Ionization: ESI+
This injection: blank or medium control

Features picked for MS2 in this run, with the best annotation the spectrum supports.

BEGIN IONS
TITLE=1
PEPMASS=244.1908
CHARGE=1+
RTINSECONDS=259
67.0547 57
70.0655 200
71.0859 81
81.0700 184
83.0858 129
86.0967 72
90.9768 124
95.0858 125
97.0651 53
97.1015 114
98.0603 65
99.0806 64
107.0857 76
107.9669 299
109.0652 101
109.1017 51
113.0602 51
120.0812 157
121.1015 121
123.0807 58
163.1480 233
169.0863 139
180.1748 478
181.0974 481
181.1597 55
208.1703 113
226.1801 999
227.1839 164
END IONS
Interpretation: Ion C13H26NO3+, likely [M+H]+ of C13H25NO3; structure open. Likely class: Fatty Acyls.
Assigned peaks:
  m/z 226.1801 C13H24NO2+ (H2O lost)
  m/z 208.1703 C13H22NO+ (2 H2O lost)
  m/z 181.1597 C12H21O+ (CH5NO2 lost)
  m/z 180.1748 C12H22N+ (CH2O2 + H2O lost)
  m/z 163.1480 C12H19+ (CH7NO3 lost)
  m/z 123.0807 C8H11O+ (C5H15NO2 lost)
  m/z 121.1015 C9H13+ (C4H13NO3 lost)
  m/z 120.0812 C8H10N+ (C5H16O3 lost)
  m/z 113.0602 C6H9O2+ (C7H17NO lost)
  m/z 109.1017 C8H13+ (C5H13NO3 lost)
  m/z 109.0652 C7H9O+ (C6H17NO2 lost)
  m/z 107.0857 C8H11+ (C5H15NO3 lost)
  m/z 99.0806 C6H11O+ (C7H15NO2 lost)
  m/z 98.0603 C5H8NO+ (C8H18O2 lost)
  m/z 97.1015 C7H13+ (C6H13NO3 lost)
  m/z 97.0651 C6H9O+ (C7H17NO2 lost)
  m/z 95.0858 C7H11+ (C6H15NO3 lost)
  m/z 86.0967 C5H12N+ (C8H14O3 lost)
  m/z 83.0858 C6H11+ (C7H15NO3 lost)
  m/z 81.0700 C6H9+ (C7H17NO3 lost)
  m/z 71.0859 C5H11+ (C8H15NO3 lost)
  m/z 70.0655 C4H8N+ (C9H18O3 lost)
  m/z 67.0547 C5H7+ (C8H19NO3 lost)
Chance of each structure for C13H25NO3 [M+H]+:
  13-amino-13-oxotridecanoic acid, NC(=O)CCCCCCCCCCCC(=O)O (in silico) 13%
  N-Undecanoylglycine, CCCCCCCCCCC(=O)NCC(=O)O 5%
  other 82%

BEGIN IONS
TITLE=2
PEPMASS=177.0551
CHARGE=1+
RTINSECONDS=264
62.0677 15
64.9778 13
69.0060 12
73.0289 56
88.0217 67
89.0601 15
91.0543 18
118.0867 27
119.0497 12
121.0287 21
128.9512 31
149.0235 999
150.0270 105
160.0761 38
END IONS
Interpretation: Ion formula C10H9O3+; adduct and structure open. Possibly formed in the source.
Assigned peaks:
  m/z 149.0235 C8H5O3+ (C2H4 lost)
  m/z 73.0289 C3H5O2+ (C7H4O lost)

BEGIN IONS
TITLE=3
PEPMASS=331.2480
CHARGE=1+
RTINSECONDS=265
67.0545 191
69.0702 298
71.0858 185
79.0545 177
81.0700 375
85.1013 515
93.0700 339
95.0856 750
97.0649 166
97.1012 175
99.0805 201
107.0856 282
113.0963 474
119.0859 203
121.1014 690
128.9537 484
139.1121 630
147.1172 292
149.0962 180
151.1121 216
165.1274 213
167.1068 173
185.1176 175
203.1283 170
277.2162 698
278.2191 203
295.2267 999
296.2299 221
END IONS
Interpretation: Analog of FA 18:1;O2; mass difference +15.9949, +O. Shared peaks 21, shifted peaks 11. Likely C18H34O5, observed as [M+H]+. Treat the relationship as a lead only.
Assigned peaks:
  m/z 295.2267 C18H31O3+ (2 H2O lost)
  m/z 277.2162 C18H29O2+ (3 H2O lost)
  m/z 203.1283 C10H19O4+ (C8H16O lost)
  m/z 167.1068 C10H15O2+ (C8H20O3 lost)
  m/z 165.1274 C11H17O+ (C7H18O4 lost)
  m/z 151.1121 C10H15O+ (C8H20O4 lost)
  m/z 149.0962 C10H13O+ (C8H22O4 lost)
  m/z 147.1172 C11H15+ (C7H20O5 lost)
  m/z 139.1121 C9H15O+ (C9H20O4 lost)
  m/z 121.1014 C9H13+
  m/z 119.0859 C9H11+
  m/z 113.0963 C7H13O+
  m/z 107.0856 C8H11+
  m/z 99.0805 C6H11O+
  m/z 97.1012 C7H13+
  m/z 97.0649 C6H9O+
  m/z 95.0856 C7H11+
  m/z 93.0700 C7H9+
  m/z 85.1013 C6H13+
  m/z 81.0700 C6H9+
  m/z 79.0545 C6H7+
  m/z 71.0858 C5H11+
  m/z 69.0702 C5H9+
  m/z 67.0545 C5H7+

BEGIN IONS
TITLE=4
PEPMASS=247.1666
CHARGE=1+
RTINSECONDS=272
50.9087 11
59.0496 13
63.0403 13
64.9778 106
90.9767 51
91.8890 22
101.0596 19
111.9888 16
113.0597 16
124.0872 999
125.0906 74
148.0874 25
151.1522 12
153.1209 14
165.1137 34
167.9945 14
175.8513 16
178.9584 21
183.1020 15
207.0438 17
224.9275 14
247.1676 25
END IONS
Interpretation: Ion formula C12H19N6+; adduct and structure open.
Assigned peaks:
  m/z 247.1676 C12H19N6+ precursor
  m/z 124.0872 C6H10N3+ (C6H9N3 lost)

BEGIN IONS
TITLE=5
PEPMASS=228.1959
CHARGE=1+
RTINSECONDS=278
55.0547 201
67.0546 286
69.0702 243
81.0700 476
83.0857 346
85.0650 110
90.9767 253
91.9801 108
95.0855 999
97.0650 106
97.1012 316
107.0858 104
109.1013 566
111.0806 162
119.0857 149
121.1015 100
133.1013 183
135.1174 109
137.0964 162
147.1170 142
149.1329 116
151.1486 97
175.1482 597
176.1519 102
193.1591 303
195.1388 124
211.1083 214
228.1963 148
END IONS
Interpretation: Ion formula C13H26NO2+; adduct and structure open. Likely class: Fatty Acyls.
Assigned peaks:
  m/z 228.1963 C13H26NO2+ precursor
  m/z 193.1591 C13H21O+ (H2O + NH3 lost)
  m/z 175.1482 C13H19+ (2 H2O + NH3 lost)
  m/z 151.1486 C11H19+ (C2H7NO2 lost)
  m/z 149.1329 C11H17+ (C2H9NO2 lost)
  m/z 147.1170 C11H15+ (C2H11NO2 lost)
  m/z 135.1174 C10H15+ (C3H11NO2 lost)
  m/z 133.1013 C10H13+ (C3H13NO2 lost)
  m/z 121.1015 C9H13+ (C4H13NO2 lost)
  m/z 119.0857 C9H11+ (C4H15NO2 lost)
  m/z 111.0806 C7H11O+ (C6H15NO lost)
  m/z 109.1013 C8H13+ (C5H13NO2 lost)
  m/z 107.0858 C8H11+ (C5H15NO2 lost)
  m/z 97.1012 C7H13+ (C6H13NO2 lost)
  m/z 97.0650 C6H9O+ (C7H17NO lost)
  m/z 95.0855 C7H11+ (C6H15NO2 lost)
  m/z 85.0650 C5H9O+ (C8H17NO lost)
  m/z 83.0857 C6H11+ (C7H15NO2 lost)
  m/z 81.0700 C6H9+ (C7H17NO2 lost)
  m/z 69.0702 C5H9+ (C8H17NO2 lost)
  m/z 67.0546 C5H7+ (C8H19NO2 lost)
  m/z 55.0547 C4H7+ (C9H19NO2 lost)

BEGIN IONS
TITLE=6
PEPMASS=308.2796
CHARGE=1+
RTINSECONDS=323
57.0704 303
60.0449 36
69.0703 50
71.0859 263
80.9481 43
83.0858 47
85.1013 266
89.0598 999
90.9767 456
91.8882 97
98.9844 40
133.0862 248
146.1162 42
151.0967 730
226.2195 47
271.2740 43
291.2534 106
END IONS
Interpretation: Ion C16H38NO4+, likely [M+NH4]+ of C16H34O4; structure open. Likely class: Organooxygen compounds.
Assigned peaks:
  m/z 291.2534 C16H35O4+ (NH3 lost)
  m/z 151.0967 C6H15O4+ (C10H23N lost)
  m/z 85.1013 C6H13+
  m/z 83.0858 C6H11+
  m/z 71.0859 C5H11+
  m/z 69.0703 C5H9+
  m/z 57.0704 C4H9+
Chance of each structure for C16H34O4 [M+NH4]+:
  2-[2-(2-decoxyethoxy)ethoxy]ethanol, CCCCCCCCCCOCCOCCOCCO 49%
  2-[2-[2-(8-methylnonoxy)ethoxy]ethoxy]ethanol, CC(C)CCCCCCCOCCOCCOCCO 14%
  2-[2-[2-(3-methylnonoxy)ethoxy]ethoxy]ethanol, CCCCCCC(C)CCOCCOCCOCCO 6%
  2-[2-[2-(7-methylnonoxy)ethoxy]ethoxy]ethanol, CCC(C)CCCCCCOCCOCCOCCO 4%
  other 27%

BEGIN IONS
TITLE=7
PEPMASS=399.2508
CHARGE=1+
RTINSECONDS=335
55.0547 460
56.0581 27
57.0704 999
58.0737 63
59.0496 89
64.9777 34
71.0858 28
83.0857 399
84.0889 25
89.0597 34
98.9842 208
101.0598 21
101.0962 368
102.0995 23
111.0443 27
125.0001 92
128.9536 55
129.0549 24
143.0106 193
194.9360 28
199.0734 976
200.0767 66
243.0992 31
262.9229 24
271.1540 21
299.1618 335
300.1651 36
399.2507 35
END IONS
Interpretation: Best structure, with high confidence: Tri(butoxyethyl)phosphate, CCCCOCCOP(=O)(OCCOCCCC)OCCOCCCC (C18H39O7P, [M+H]+). Likely class: Organic phosphoric acids and derivatives.
Assigned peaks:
  m/z 399.2507 C18H40O7P+ precursor
  m/z 299.1618 C12H28O6P+ (C6H12O lost)
  m/z 199.0734 C6H16O5P+
  m/z 143.0106 C2H8O5P+
  m/z 125.0001 C2H6O4P+
  m/z 101.0962 C6H13O+
  m/z 98.9842 H4O4P+
  m/z 83.0857 C6H11+
  m/z 59.0496 C3H7O+
  m/z 57.0704 C4H9+
  m/z 55.0547 C4H7+
Chance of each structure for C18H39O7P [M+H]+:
  Tri(butoxyethyl)phosphate, CCCCOCCOP(=O)(OCCOCCCC)OCCOCCCC 96%
  other 4%

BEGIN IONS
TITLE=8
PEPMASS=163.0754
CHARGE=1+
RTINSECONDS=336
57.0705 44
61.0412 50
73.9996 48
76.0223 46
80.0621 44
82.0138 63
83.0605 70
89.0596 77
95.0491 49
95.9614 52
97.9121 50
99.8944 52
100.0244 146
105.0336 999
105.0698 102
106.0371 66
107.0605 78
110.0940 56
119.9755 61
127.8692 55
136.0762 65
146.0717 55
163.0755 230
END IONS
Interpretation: Ion formula C10H11O2+; adduct and structure open. Possibly formed in the source.
Assigned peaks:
  m/z 163.0755 C10H11O2+ precursor
  m/z 105.0698 C8H9+ (C2H2O2 lost)
  m/z 105.0336 C7H5O+ (C3H6O lost)
  m/z 95.0491 C6H7O+ (C4H4O lost)

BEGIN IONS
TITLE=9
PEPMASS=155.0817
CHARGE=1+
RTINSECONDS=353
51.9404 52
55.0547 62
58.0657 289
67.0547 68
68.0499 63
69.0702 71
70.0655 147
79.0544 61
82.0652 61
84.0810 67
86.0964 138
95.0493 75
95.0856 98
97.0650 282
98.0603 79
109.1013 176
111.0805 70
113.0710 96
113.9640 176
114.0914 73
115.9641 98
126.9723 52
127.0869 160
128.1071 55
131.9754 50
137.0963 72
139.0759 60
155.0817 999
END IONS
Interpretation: Ion formula C7H11N2O2+; adduct and structure open.
Assigned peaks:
  m/z 155.0817 C7H11N2O2+ precursor
  m/z 127.0869 C6H11N2O+ (CO lost)
  m/z 113.0710 C5H9N2O+ (C2H2O lost)
  m/z 98.0603 C5H8NO+ (C2H3NO lost)
  m/z 97.0650 C6H9O+ (CH2N2O lost)
  m/z 95.0493 C6H7O+ (CH4N2O lost)
  m/z 84.0810 C5H10N+ (C2HNO2 lost)
  m/z 82.0652 C5H8N+ (C2H3NO2 lost)
  m/z 79.0544 C6H7+ (CH4N2O2 lost)
  m/z 70.0655 C4H8N+ (C3H3NO2 lost)
  m/z 69.0702 C5H9+ (C2H2N2O2 lost)
  m/z 68.0499 C4H6N+ (C3H5NO2 lost)
  m/z 67.0547 C5H7+ (C2H4N2O2 lost)
  m/z 58.0657 C3H8N+ (C4H3NO2 lost)
  m/z 55.0547 C4H7+ (C3H4N2O2 lost)
Chance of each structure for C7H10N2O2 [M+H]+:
  Cyclo-prolylglycine, O=C1NCC(=O)N2CCCC12 17%
  other 83%

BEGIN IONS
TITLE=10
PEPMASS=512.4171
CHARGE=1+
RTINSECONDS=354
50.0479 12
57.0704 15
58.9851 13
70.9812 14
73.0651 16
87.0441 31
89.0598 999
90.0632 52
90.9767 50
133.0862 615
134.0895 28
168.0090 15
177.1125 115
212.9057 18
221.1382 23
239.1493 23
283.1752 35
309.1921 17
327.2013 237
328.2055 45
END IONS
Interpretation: Ion C26H58NO8+, likely [M+NH4]+ of C26H54O8; structure open. Likely class: Organooxygen compounds.
Assigned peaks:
  m/z 327.2013 C14H31O8+ (C12H27N lost)
  m/z 177.1125 C8H17O4+
  m/z 133.0862 C6H13O3+
  m/z 89.0598 C4H9O2+
Chance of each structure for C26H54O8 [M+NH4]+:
  Dodecylheptaglycol, CCCCCCCCCCCCOCCOCCOCCOCCOCCOCCOCCO 30%
  CCCCCCCCCCC(C)OCCOCCOCCOCCOCCOCCOCCO (in silico) 5%
  other 65%

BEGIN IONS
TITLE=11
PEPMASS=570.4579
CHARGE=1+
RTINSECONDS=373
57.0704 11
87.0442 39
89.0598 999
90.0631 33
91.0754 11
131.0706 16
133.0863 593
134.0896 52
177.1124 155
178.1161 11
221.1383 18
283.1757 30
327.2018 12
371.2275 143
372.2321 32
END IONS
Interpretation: Ion C29H64NO9+, likely [M+NH4]+ of C29H60O9; structure open. Likely class: Organooxygen compounds.
Assigned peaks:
  m/z 371.2275 C16H35O9+ (C13H29N lost)
  m/z 177.1124 C8H17O4+
  m/z 133.0863 C6H13O3+
  m/z 89.0598 C4H9O2+
Chance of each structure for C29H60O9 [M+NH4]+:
  CCCCCCCCCCCC(C)OCCOCCOCCOCCOCCOCCOCCOCCO 26%
  CCCCCCCCCCCCCOCCOCCOCCOCCOCCOCCOCCOCCO 14%
  CCCCCCCCCCC(CC)OCCOCCOCCOCCOCCOCCOCCOCCO (in silico) 4%
  CCCCCCC(CCCCCC)OCCOCCOCCOCCOCCOCCOCCOCCO (in silico) 3%
  other 53%

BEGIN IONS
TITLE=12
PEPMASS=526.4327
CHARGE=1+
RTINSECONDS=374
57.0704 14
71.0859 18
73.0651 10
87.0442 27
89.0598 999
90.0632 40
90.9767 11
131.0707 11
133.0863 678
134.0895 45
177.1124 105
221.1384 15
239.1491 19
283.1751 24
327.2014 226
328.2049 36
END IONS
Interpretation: Ion C27H60NO8+, likely [M+NH4]+ of C27H56O8; structure open. Likely class: Organooxygen compounds.
Assigned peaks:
  m/z 327.2014 C14H31O8+ (C13H29N lost)
Chance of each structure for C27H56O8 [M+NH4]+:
  CCCCCCCCCCCCCOCCOCCOCCOCCOCCOCCOCCO 19%
  CCCCCCCCCCCC(C)OCCOCCOCCOCCOCCOCCOCCO (in silico) 10%
  other 71%

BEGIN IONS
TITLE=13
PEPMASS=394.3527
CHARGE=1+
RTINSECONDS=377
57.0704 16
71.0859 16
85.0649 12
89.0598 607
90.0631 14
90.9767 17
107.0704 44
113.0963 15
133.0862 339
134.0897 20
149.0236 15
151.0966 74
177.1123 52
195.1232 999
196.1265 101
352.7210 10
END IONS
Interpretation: Ion C21H48NO5+, likely [M+NH4]+ of C21H44O5; structure open. Likely class: Organooxygen compounds.
Assigned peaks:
  m/z 195.1232 C8H19O5+ (C13H29N lost)
  m/z 151.0966 C6H15O4+
  m/z 107.0704 C4H11O3+
Chance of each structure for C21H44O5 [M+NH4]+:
  2-[2-[2-(2-tridecoxyethoxy)ethoxy]ethoxy]ethanol, CCCCCCCCCCCCCOCCOCCOCCOCCO 13%
  2-[2-[2-(2-tridecan-7-yloxyethoxy)ethoxy]ethoxy]ethanol, CCCCCCC(CCCCCC)OCCOCCOCCOCCO 6%
  CCCCCCCCCCCC(C)OCCOCCOCCOCCO (in silico) 4%
  other 77%

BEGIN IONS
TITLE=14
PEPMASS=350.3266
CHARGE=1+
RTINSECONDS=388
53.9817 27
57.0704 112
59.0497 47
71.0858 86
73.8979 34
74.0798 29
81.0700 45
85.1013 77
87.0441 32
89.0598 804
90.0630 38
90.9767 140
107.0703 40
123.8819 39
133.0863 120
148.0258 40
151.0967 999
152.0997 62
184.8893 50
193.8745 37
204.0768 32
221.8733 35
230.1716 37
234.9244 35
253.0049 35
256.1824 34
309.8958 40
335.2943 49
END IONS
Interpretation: Ion C19H44NO4+, likely [M+NH4]+ of C19H40O4; structure open. Likely class: Organooxygen compounds.
Assigned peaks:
  m/z 151.0967 C6H15O4+ (C13H29N lost)
  m/z 85.1013 C6H13+
  m/z 81.0700 C6H9+
  m/z 71.0858 C5H11+
  m/z 59.0497 C3H7O+
  m/z 57.0704 C4H9+
Chance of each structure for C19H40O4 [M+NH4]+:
  2-[2-(2-tridecoxyethoxy)ethoxy]ethanol, CCCCCCCCCCCCCOCCOCCOCCO 50%
  2-[2-(2-tridecan-2-yloxyethoxy)ethoxy]ethanol, CCCCCCCCCCCC(C)OCCOCCOCCO 9%
  other 41%

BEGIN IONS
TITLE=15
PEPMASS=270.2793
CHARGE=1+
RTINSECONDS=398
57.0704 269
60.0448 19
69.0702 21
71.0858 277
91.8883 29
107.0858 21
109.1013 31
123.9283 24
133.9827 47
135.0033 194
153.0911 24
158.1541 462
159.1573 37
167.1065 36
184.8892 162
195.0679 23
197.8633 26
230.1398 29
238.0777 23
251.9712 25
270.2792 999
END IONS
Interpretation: Ion C17H36NO+, likely [M+H]+ of C17H35NO; structure open.
Assigned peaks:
  m/z 270.2792 C17H36NO+ precursor
  m/z 158.1541 C9H20NO+ (C8H16 lost)
  m/z 109.1013 C8H13+ (C9H23NO lost)
  m/z 107.0858 C8H11+ (C9H25NO lost)
  m/z 71.0858 C5H11+ (C12H25NO lost)
  m/z 69.0702 C5H9+
  m/z 60.0448 C2H6NO+
  m/z 57.0704 C4H9+
Chance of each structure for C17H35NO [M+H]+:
  N-octylnonanamide, CCCCCCCCNC(=O)CCCCCCCC 14%
  N,N-bis(2-ethylhexyl)formamide, CCCCC(CC)CN(C=O)CC(CC)CCCC 12%
  N,N-dioctylformamide, CCCCCCCCN(C=O)CCCCCCCC 4%
  7-methyl-N-octyloctanamide, CCCCCCCCNC(=O)CCCCCC(C)C 4%
  other 66%

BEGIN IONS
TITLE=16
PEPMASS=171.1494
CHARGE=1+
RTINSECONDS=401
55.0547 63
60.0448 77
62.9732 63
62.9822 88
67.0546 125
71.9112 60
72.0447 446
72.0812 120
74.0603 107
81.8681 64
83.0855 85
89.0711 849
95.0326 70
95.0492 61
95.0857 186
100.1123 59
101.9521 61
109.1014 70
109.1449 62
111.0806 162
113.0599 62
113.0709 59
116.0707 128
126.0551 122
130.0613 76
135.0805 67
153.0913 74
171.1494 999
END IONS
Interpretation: Ion C9H19N2O+, likely [M+H]+ of C9H18N2O; structure open.
Assigned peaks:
  m/z 171.1494 C9H19N2O+ precursor
  m/z 113.0709 C5H9N2O+ (C4H10 lost)
  m/z 111.0806 C7H11O+ (C2H8N2 lost)
  m/z 109.1014 C8H13+ (CH6N2O lost)
  m/z 100.1123 C6H14N+ (C3H5NO lost)
  m/z 95.0857 C7H11+ (C2H8N2O lost)
  m/z 89.0711 C3H9N2O+ (C6H10 lost)
  m/z 83.0855 C6H11+ (C3H8N2O lost)
  m/z 74.0603 C3H8NO+ (C6H11N lost)
  m/z 72.0812 C4H10N+ (C5H9NO lost)
  m/z 72.0447 C3H6NO+ (C6H13N lost)
  m/z 67.0546 C5H7+ (C4H12N2O lost)
  m/z 60.0448 C2H6NO+ (C7H13N lost)
  m/z 55.0547 C4H7+ (C5H12N2O lost)

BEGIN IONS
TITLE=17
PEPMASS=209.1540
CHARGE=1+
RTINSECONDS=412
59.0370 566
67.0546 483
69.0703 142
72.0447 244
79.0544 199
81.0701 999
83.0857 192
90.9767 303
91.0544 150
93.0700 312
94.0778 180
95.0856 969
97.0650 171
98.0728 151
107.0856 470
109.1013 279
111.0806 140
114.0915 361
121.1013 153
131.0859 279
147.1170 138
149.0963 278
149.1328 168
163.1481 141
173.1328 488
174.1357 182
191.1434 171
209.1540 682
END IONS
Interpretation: Ion formula C13H21O2+; adduct and structure open.
Assigned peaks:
  m/z 209.1540 C13H21O2+ precursor
  m/z 191.1434 C13H19O+ (H2O lost)
  m/z 173.1328 C13H17+ (2 H2O lost)
  m/z 163.1481 C12H19+ (CH2O2 lost)
  m/z 149.1328 C11H17+ (C2H4O2 lost)
  m/z 149.0963 C10H13O+ (C3H8O lost)
  m/z 147.1170 C11H15+ (C2H6O2 lost)
  m/z 131.0859 C10H11+ (C3H10O2 lost)
  m/z 121.1013 C9H13+ (C4H8O2 lost)
  m/z 111.0806 C7H11O+ (C6H10O lost)
  m/z 109.1013 C8H13+ (C5H8O2 lost)
  m/z 107.0856 C8H11+ (C5H10O2 lost)
  m/z 97.0650 C6H9O+ (C7H12O lost)
  m/z 95.0856 C7H11+ (C6H10O2 lost)
  m/z 93.0700 C7H9+ (C6H12O2 lost)
  m/z 91.0544 C7H7+ (C6H14O2 lost)
  m/z 83.0857 C6H11+ (C7H10O2 lost)
  m/z 81.0701 C6H9+ (C7H12O2 lost)
  m/z 79.0544 C6H7+ (C7H14O2 lost)
  m/z 69.0703 C5H9+ (C8H12O2 lost)
  m/z 67.0546 C5H7+ (C8H14O2 lost)

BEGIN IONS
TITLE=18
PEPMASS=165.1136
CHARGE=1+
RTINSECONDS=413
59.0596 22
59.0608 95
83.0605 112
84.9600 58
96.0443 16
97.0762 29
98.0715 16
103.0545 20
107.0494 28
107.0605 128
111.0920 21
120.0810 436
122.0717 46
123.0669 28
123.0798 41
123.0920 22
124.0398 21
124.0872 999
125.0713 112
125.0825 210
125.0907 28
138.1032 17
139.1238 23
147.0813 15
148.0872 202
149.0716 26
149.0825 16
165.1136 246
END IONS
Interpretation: Ion formula C8H13N4+; adduct and structure open.
Assigned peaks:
  m/z 165.1136 C8H13N4+ precursor
  m/z 148.0872 C8H10N3+ (NH3 lost)
  m/z 125.0825 C5H9N4+ (C3H4 lost)
  m/z 124.0872 C6H10N3+ (C2H3N lost)
  m/z 122.0717 C6H8N3+ (C2H5N lost)
  m/z 107.0605 C6H7N2+ (C2H6N2 lost)
  m/z 83.0605 C4H7N2+ (C4H6N2 lost)
  m/z 59.0608 C2H7N2+ (C6H6N2 lost)

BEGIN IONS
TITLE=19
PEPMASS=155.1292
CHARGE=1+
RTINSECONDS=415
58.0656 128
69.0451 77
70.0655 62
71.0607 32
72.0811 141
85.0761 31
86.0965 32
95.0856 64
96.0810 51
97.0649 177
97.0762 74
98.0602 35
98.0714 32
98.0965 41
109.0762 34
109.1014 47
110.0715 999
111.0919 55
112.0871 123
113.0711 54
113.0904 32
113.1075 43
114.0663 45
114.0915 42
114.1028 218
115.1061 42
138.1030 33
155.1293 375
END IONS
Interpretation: Ion formula C7H15N4+; adduct and structure open.
Assigned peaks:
  m/z 155.1293 C7H15N4+ precursor
  m/z 114.1028 C5H12N3+ (C2H3N lost)
  m/z 113.1075 C6H13N2+ (CH2N2 lost)
  m/z 112.0871 C5H10N3+ (C2H5N lost)
  m/z 111.0919 C6H11N2+ (CH4N2 lost)
  m/z 110.0715 C5H8N3+ (C2H7N lost)
  m/z 98.0965 C6H12N+ (CH3N3 lost)
  m/z 97.0762 C5H9N2+ (C2H6N2 lost)
  m/z 96.0810 C6H10N+ (CH5N3 lost)
  m/z 72.0811 C4H10N+ (C3H5N3 lost)
  m/z 70.0655 C4H8N+ (C3H7N3 lost)
  m/z 69.0451 C3H5N2+ (C4H10N2 lost)
  m/z 58.0656 C3H8N+ (C4H7N3 lost)

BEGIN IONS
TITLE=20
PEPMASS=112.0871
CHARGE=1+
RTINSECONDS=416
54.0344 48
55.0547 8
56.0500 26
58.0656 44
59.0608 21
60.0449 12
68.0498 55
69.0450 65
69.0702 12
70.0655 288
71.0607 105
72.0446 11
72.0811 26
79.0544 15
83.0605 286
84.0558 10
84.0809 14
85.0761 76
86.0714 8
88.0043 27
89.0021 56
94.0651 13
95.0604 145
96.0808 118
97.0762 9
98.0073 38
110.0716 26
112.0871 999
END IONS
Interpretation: Ion formula C5H10N3+; adduct and structure open.
Assigned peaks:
  m/z 112.0871 C5H10N3+ precursor
  m/z 95.0604 C5H7N2+ (NH3 lost)
  m/z 85.0761 C4H9N2+ (HCN lost)
  m/z 83.0605 C4H7N2+ (CH3N lost)
  m/z 72.0811 C4H10N+ (CN2 lost)
  m/z 71.0607 C3H7N2+ (C2H3N lost)
  m/z 70.0655 C4H8N+ (CH2N2 lost)
  m/z 69.0450 C3H5N2+ (C2H5N lost)
  m/z 68.0498 C4H6N+ (CH4N2 lost)
  m/z 59.0608 C2H7N2+ (C3H3N lost)
  m/z 58.0656 C3H8N+ (C2H2N2 lost)
  m/z 56.0500 C3H6N+ (C2H4N2 lost)
  m/z 54.0344 C3H4N+ (C2H6N2 lost)

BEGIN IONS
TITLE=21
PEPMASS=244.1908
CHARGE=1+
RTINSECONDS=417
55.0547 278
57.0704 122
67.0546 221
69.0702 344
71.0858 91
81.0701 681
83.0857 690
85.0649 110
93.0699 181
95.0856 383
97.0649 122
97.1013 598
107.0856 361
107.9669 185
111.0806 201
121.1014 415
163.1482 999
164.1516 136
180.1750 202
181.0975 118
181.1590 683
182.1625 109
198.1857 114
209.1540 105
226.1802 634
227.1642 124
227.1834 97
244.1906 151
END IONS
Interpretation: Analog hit: Brassylic acid | O=C(O)CCCCCCCCCCCC(=O)O | [M+H]+ | delta -0.9840 | +HN -O. (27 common, 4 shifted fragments) That gives C13H25NO3 ([M+H]+). Probably O replaced by NH (such as acid to amide); the site is not known. The link is tentative.
Assigned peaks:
  m/z 244.1906 C13H26NO3+ precursor
  m/z 227.1642 C13H23O3+ (NH3 lost)
  m/z 226.1802 C13H24NO2+ (H2O lost)
  m/z 209.1540 C13H21O2+ (H2O + NH3 lost)
  m/z 198.1857 C12H24NO+ (CH2O2 lost)
  m/z 181.1590 C12H21O+ (CH5NO2 lost)
  m/z 180.1750 C12H22N+ (CH2O2 + H2O lost)
  m/z 163.1482 C12H19+ (CH7NO3 lost)
  m/z 121.1014 C9H13+ (C4H13NO3 lost)
  m/z 111.0806 C7H11O+ (C6H15NO2 lost)
  m/z 107.0856 C8H11+ (C5H15NO3 lost)
  m/z 97.1013 C7H13+ (C6H13NO3 lost)
  m/z 97.0649 C6H9O+ (C7H17NO2 lost)
  m/z 95.0856 C7H11+ (C6H15NO3 lost)
  m/z 93.0699 C7H9+ (C6H17NO3 lost)
  m/z 85.0649 C5H9O+ (C8H17NO2 lost)
  m/z 83.0857 C6H11+ (C7H15NO3 lost)
  m/z 81.0701 C6H9+ (C7H17NO3 lost)
  m/z 71.0858 C5H11+ (C8H15NO3 lost)
  m/z 69.0702 C5H9+ (C8H17NO3 lost)
  m/z 67.0546 C5H7+ (C8H19NO3 lost)
  m/z 57.0704 C4H9+ (C9H17NO3 lost)
  m/z 55.0547 C4H7+ (C9H19NO3 lost)

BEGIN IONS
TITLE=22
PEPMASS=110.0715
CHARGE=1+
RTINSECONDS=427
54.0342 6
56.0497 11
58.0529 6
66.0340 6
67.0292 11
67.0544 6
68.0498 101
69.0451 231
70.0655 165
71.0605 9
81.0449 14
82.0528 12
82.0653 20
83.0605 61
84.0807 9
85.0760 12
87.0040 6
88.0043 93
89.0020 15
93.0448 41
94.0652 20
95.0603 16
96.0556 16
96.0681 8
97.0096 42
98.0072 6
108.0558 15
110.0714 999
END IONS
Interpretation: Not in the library, but it fragments like Betazole (NCCc1cc[nH]n1) offset by -2.0157 = -H2. 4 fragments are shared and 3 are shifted. Ion C5H8N3+, neutral C5H7N3. The scaffold is a hypothesis.
Assigned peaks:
  m/z 110.0714 C5H8N3+ precursor
  m/z 93.0448 C5H5N2+ (NH3 lost)
  m/z 83.0605 C4H7N2+ (HCN lost)
  m/z 71.0605 C3H7N2+ (C2HN lost)
  m/z 70.0655 C4H8N+ (CN2 lost)
  m/z 69.0451 C3H5N2+ (C2H3N lost)
  m/z 68.0498 C4H6N+ (CH2N2 lost)
  m/z 66.0340 C4H4N+ (CH4N2 lost)
